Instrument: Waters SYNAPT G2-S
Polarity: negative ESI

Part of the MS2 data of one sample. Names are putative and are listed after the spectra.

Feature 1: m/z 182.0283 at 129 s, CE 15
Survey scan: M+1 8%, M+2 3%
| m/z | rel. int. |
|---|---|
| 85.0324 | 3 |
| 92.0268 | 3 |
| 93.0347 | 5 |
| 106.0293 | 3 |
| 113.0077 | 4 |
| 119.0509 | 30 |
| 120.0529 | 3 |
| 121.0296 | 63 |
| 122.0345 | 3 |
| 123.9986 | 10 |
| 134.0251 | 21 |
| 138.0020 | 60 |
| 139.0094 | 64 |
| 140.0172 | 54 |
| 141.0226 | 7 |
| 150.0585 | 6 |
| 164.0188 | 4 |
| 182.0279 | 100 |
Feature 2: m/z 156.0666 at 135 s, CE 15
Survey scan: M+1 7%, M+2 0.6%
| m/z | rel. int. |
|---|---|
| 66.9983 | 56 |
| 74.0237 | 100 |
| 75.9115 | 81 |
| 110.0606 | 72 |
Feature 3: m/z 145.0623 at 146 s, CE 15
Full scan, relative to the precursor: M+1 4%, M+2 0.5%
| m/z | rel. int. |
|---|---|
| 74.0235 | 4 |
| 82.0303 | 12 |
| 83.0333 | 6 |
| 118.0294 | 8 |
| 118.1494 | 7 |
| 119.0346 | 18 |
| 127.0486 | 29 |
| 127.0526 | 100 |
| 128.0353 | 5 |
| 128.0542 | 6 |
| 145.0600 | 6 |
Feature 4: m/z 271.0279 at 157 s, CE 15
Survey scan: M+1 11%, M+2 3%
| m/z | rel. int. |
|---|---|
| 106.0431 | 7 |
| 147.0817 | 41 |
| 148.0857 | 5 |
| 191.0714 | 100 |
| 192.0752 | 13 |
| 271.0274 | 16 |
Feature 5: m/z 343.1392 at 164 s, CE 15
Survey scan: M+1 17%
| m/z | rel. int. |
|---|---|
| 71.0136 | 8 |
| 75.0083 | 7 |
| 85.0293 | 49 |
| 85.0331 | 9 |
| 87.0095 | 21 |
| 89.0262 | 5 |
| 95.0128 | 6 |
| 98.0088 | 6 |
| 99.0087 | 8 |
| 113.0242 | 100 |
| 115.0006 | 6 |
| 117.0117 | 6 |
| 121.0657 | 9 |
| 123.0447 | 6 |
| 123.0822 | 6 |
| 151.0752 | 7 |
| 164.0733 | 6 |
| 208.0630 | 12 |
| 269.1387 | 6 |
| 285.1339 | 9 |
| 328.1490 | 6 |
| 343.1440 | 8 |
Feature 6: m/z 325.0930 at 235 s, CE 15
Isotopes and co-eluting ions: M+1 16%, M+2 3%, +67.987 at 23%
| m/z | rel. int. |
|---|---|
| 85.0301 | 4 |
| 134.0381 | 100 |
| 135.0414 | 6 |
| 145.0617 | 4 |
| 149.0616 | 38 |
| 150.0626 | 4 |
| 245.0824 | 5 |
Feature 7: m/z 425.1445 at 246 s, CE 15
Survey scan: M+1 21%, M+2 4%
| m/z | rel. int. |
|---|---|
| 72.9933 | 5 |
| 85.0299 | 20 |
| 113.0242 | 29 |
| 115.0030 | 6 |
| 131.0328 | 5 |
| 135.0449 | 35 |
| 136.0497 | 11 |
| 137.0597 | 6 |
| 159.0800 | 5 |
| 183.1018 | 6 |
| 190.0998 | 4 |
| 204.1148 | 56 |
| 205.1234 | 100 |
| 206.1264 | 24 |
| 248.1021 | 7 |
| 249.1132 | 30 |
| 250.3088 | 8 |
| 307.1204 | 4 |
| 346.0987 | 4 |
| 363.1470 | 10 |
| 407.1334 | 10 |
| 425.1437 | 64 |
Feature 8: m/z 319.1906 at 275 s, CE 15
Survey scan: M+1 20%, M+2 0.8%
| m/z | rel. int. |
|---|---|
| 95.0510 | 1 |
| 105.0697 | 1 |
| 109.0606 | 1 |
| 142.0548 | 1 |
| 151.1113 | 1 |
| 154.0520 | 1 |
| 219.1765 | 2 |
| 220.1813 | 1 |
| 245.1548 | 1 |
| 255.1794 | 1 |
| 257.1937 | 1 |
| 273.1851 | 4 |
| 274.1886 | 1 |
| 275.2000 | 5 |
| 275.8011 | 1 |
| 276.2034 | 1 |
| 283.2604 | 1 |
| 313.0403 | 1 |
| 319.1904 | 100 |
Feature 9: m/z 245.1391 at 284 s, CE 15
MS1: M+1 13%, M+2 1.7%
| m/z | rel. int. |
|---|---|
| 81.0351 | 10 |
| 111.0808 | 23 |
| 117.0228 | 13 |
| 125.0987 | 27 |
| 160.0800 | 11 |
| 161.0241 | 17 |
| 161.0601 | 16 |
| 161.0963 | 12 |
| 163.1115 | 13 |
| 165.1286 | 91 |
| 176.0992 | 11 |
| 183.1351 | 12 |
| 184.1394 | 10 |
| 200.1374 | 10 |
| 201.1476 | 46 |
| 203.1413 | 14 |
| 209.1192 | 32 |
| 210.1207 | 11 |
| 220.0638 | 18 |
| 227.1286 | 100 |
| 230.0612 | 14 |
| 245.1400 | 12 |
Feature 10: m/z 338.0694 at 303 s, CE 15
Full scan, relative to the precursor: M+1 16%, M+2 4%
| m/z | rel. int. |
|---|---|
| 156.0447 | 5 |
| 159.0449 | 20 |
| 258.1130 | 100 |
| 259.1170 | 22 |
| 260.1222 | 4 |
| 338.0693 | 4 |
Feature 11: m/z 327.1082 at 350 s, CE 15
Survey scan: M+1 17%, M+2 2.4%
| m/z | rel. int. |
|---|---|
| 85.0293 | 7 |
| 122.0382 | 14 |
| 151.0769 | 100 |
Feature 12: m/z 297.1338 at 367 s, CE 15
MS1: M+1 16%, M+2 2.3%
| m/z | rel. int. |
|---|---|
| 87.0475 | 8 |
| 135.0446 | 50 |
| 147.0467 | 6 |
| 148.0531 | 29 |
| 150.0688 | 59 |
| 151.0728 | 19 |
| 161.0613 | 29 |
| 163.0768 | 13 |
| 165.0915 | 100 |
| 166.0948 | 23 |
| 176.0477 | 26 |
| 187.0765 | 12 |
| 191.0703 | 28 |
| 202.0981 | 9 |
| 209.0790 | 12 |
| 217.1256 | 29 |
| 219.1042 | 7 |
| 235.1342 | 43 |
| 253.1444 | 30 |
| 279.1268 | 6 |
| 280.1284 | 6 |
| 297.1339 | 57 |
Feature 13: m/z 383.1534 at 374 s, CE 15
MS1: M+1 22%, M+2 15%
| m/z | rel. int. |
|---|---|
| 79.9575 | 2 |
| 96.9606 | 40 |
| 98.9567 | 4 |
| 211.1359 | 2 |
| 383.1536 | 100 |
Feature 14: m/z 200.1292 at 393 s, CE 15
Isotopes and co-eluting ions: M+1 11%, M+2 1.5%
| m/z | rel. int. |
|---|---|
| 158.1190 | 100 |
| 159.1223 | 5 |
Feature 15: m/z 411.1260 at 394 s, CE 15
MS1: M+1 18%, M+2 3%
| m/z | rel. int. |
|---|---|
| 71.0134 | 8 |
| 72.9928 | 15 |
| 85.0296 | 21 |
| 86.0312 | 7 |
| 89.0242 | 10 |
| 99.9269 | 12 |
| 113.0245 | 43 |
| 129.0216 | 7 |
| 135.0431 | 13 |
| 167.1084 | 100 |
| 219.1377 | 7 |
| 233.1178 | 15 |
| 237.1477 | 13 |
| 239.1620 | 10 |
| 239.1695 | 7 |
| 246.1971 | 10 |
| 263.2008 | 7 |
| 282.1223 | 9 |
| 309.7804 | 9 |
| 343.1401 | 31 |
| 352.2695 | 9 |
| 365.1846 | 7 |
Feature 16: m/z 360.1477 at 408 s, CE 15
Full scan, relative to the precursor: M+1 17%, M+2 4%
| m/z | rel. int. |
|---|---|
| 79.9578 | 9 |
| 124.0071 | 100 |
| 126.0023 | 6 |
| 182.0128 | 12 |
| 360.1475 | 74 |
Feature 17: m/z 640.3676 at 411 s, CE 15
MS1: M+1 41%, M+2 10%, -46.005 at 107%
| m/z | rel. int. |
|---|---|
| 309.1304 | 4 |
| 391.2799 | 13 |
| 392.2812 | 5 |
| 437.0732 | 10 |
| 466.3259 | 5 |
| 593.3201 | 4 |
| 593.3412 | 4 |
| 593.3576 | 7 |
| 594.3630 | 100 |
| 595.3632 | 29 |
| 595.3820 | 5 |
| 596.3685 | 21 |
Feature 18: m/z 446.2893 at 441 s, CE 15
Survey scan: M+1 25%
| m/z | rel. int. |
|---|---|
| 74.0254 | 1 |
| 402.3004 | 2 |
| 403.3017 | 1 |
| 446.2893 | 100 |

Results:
1 (182.0283): Tentative composition C8H8NO2S-.
Peaks: 182.0279: precursor; 164.0188: C8H6NOS- (loss of H2O); 140.0172: C6H6NOS- (loss of C2H2O); 138.0020: C6H4NOS- (loss of C2H4O); 134.0251: C7H4NO2- (loss of CH4S); 121.0296: C7H5O2- (loss of CH3NS); 119.0509: C8H7O- (loss of HNOS); 113.0077: C5H5OS- (loss of C3H3NO); 106.0293: C6H4NO- (loss of C2H4OS); 93.0347: C6H5O- (loss of C2H3NOS)
2 (156.0666): Composition C7H10NO3-; not identified further.
Peaks: 110.0606: C6H8NO- (loss of CH2O2); 74.0237: C2H4NO2- (loss of C5H6O)
3 (145.0623): Ion C5H9N2O3-, likely [M-H]- of C5H10N2O3; structure open.
Chance of each structure for C5H10N2O3 [M-H]-: Glutamine, NC(=O)CCC(N)C(=O)O (0.45); 3-amino-1-hydroxy-4-(hydroxymethyl)pyrrolidin-2-one, NC1C(=O)N(O)CC1CO (0.07); none of these (0.48)
Peaks: 128.0353: C5H6NO3- (loss of NH3); 127.0526: C5H7N2O2- (loss of H2O); 82.0303: C4H4NO- (loss of CH5NO2); 74.0235: C2H4NO2- (loss of C3H5NO)
4 (271.0279): Ion C11H11O6S-, likely [M-H]- of C11H12O6S; structure open.
Chance of each structure for C11H12O6S [M-H]-: 5-(4'-Hydroxyphenyl)-gamma-valerolactone 4'-sulfate, O=C1CCC(Cc2ccc(OS(=O)(=O)O)cc2)O1 (0.15); 5-(Hydroxyphenyl)-gamma-valerolactone-O-sulphate, O=C1CCC(Cc2cccc(OS(=O)(=O)O)c2)O1 (0.03); none of these (0.82)
Peaks: 271.0274: precursor; 191.0714: C11H11O3- (loss of SO3); 147.0817: C10H11O-
5 (343.1392): Ion C16H23O8-, likely [M-H]- of C16H24O8; structure open.
Peaks: 343.1440: precursor; 285.1339: C14H21O6- (loss of C2H2O2); 269.1387: C14H21O5- (loss of C2H2O3); 123.0822: C8H11O-; 123.0447: C7H7O2-; 121.0657: C8H9O-; 113.0242: C5H5O3-; 99.0087: C4H3O3-; 95.0128: C5H3O2-; 87.0095: C3H3O3-; 85.0293: C4H5O2-; 75.0083: C2H3O3-; 71.0136: C3H3O2-
6 (325.0930): Ion C15H17O8-, likely [M-H]- of C15H18O8; structure open. Likely class: Organooxygen compounds.
Chance of each structure for C15H18O8 [M-H]-: 4-vinylguaiacol glucuronide, C=Cc1ccc(OC2OC(C(=O)O)C(O)C(O)C2O)c(OC)c1 (0.45); none of these (0.55)
Peaks: 245.0824: C14H13O4- (loss of CH4O4); 149.0616: C9H9O2-; 85.0301: C4H5O2-
7 (425.1445): Ion C20H25O10-, likely [M-H]- of C20H26O10; structure open. Likely class: Organooxygen compounds.
Chance of each structure for C20H26O10 [M-H]-: delta-CEHC glucuronide, Cc1cc(OC2OC(C(=O)O)C(O)C(O)C2O)cc2c1OC(C)(CCC(=O)O)CC2 (0.43); CC(=CCC(=O)O)CCc1cc(O)c(C)cc1OC1OC(C(=O)O)C(O)C(O)C1O (in silico) (0.04); none of these (0.53)
Peaks: 425.1437: precursor; 407.1334: C20H23O9- (loss of H2O); 363.1470: C19H23O7- (loss of CH2O3); 307.1204: C16H19O6-; 249.1132: C14H17O4-; 205.1234: C13H17O2-; 183.1018: C10H15O3-; 137.0597: C8H9O2-; 135.0449: C8H7O2-; 115.0030: C4H3O4-; 113.0242: C5H5O3-; 85.0299: C4H5O2-; 72.9933: C2HO3-
8 (319.1906): Composition C19H27O4-; not identified further.
Peaks: 319.1904: precursor; 275.2000: C18H27O2- (loss of CO2); 273.1851: C18H25O2- (loss of CH2O2); 245.1548: C16H21O2- (loss of C3H6O2); 219.1765: C15H23O-; 105.0697: C8H9-; 95.0510: C6H7O-
9 (245.1391): Composition C12H21O5-; not identified further.
Chance of each structure for C12H22O5 [M-H]-: 5-hydroxydodecanedioic acid, O=C(O)CCCCCCC(O)CCCC(=O)O (0.17); 6-hydroxydodecanedioic acid, O=C(O)CCCCCC(O)CCCCC(=O)O (0.14); 2-hydroxydodecanedioic acid, O=C(O)CCCCCCCCCC(O)C(=O)O (0.14); 4-hydroxydodecanedioic acid, O=C(O)CCCCCCCC(O)CCC(=O)O (in silico) (0.03); none of these (0.52)
Peaks: 245.1400: precursor; 227.1286: C12H19O4- (loss of H2O); 209.1192: C12H17O3- (loss of 2 H2O); 165.1286: C11H17O- (loss of CH4O4); 161.0963: C11H13O- (loss of CH8O4); 161.0601: C10H9O2- (loss of C2H12O3); 125.0987: C8H13O-; 111.0808: C7H11O-; 81.0351: C5H5O-
10 (338.0694): Not annotated.
11 (327.1082): Ion C15H19O8-, likely [M-H]- of C15H20O8; structure open.
Peaks: 151.0769: C9H11O2-; 85.0293: C4H5O2-
12 (297.1338): Ion C15H21O6-, likely [M-H]- of C15H22O6; structure open.
Peaks: 297.1339: precursor; 253.1444: C14H21O4- (loss of CO2); 235.1342: C14H19O3- (loss of CH2O3); 219.1042: C13H15O3- (loss of C2H6O3); 191.0703: C11H11O3-; 187.0765: C12H11O2-; 165.0915: C10H13O2-; 163.0768: C10H11O2-; 161.0613: C10H9O2-; 147.0467: C9H7O2-; 135.0446: C8H7O2-
13 (383.1534): Ion C19H27O6S-, likely [M-H]- of C19H28O6S; structure open. Likely class: Steroids and steroid derivatives.
Chance of each structure for C19H28O6S [M-H]-: 3beta-sulfooxy-16alpha-hydroxy-androst-5-en-17-one, CC12CCC3C(CC=C4CC(OS(=O)(=O)O)CCC43C)C1CC(O)C2=O (0.15); CC12CCC3C(C(O)C=C4CC(OS(=O)(=O)O)CCC43C)C1CCC2=O (0.07); CC12CCC3C(CC=C4CC(O)(OS(=O)(=O)O)CCC43C)C1CCC2=O (0.06); 11-ketoetiocholanolone sulfate, CC12CC(=O)C3C(CCC4CC(OS(=O)(=O)O)CCC43C)C1CCC2=O (0.05); 19-hydroxy-17-oxoandrost-5-en-3-yl sulfuric acid, CC12CCC3C(CC=C4CC(OS(=O)(=O)O)CCC43CO)C1CCC2=O (0.04); none of these (0.63)
Peaks: 383.1536: precursor; 211.1359: C12H19O3-; 96.9606: HO4S-
14 (200.1292): Ion C10H18NO3-, likely [M-H]- of C10H19NO3; structure open. Likely class: Carboxylic acids and derivatives.
Chance of each structure for C10H19NO3 [M-H]-: N-Acetylaminooctanoic acid, CCCCCCC(NC(C)=O)C(=O)O (0.43); 2-acetamido-6-methylheptanoic acid, CC(=O)NC(CCCC(C)C)C(=O)O (0.05); 2-acetamido-5,5-dimethylhexanoic acid, CC(=O)NC(CCC(C)(C)C)C(=O)O (0.04); none of these (0.48)
Peaks: 158.1190: C8H16NO2- (loss of C2H2O)
15 (411.1260): Ion C17H24NaO10-, likely [M-H+HCOONa]- of C16H24O8; structure open. This ion alone may not settle the call.
Peaks: 167.1084: C10H15O2-; 135.0431: C6H8NaO2-; 113.0245: C5H5O3-; 89.0242: C3H5O3-; 85.0296: C4H5O2-; 72.9928: C2HO3-; 71.0134: C3H3O2-
16 (360.1477): Ion C16H26NO6S-, likely [M-H]- of C16H27NO6S; structure open.
Chance of each structure for C16H27NO6S [M-H]-: CCCCCC1(O)C(C)=C(C)C(=O)C1CC(=O)NCCS(=O)(=O)O (in silico) (0.10); none of these (0.90)
Peaks: 360.1475: precursor; 182.0128: C4H8NO5S-; 126.0023: C5H4NOS-; 124.0071: C2H6NO3S-
17 (640.3676): Composition C33H54NO11-; not identified further. Likely class: Steroids and steroid derivatives.
Peaks: 594.3630: C32H52NO9- (loss of CH2O2); 309.1304: C23H17O-
18 (446.2893): Ion C26H40NO5-, likely [M-H]- of C26H41NO5; structure open. Likely class: Steroids and steroid derivatives.
Chance of each structure for C26H41NO5 [M-H]-: 7-oxo-glycolithocholate, CC(CCC(=O)NCC(=O)O)C1CCC2C3C(=O)CC4CC(O)CCC4(C)C3CCC12C (0.08); CC(CCC(=O)NCC(=O)O)C1CCC2C3CCC4CC(=O)CCC4(C)C3CC(O)C12C (in silico) (0.03); none of these (0.89)
Peaks: 446.2893: precursor; 402.3004: C25H40NO3- (loss of CO2); 74.0254: C2H4NO2-
